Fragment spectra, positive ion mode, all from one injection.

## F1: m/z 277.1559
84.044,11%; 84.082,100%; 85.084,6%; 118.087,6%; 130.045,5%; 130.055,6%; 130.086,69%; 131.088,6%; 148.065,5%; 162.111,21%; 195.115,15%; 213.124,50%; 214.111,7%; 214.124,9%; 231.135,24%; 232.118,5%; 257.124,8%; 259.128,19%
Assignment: C15H21N2O3+ fits the precursor and fragments; [M+H]+ of C15H20N2O3. Structure not assigned. RT 45 s.
Assigned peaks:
  213.124: C10H17N2O3+ loss of C5H4
  195.115: C10H15N2O2+ loss of C5H6O
  162.111: C7H16NO3+ loss of C8H5N
  130.086: C6H12NO2+ loss of C9H9NO
  118.087: C5H12NO2+ loss of C10H9NO
  84.082: C5H10N+ loss of C10H11NO3
  84.044: C4H6NO+ loss of C11H15NO2

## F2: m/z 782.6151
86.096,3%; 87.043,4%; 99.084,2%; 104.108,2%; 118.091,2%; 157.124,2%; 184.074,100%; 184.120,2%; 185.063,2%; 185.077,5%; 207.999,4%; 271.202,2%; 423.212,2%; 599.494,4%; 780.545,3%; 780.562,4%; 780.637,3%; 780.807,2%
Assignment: Composition C45H85NO7P+; not identified further. Likely class: Glycerophospholipids. RT 906 s.
Assigned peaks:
  87.043: C4H7O2+

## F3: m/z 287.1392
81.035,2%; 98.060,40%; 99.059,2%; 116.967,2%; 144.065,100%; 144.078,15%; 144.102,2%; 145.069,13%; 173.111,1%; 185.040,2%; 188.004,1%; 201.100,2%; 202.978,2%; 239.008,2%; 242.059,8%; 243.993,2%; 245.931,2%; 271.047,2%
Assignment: Likely formula C16H18N2O3 ([M+H]+, ion C16H19N2O3+). RT 249 s.
Assigned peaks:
  144.065: C6H10NO3+ loss of C10H9N
  98.060: C5H8NO+ loss of C11H11NO2
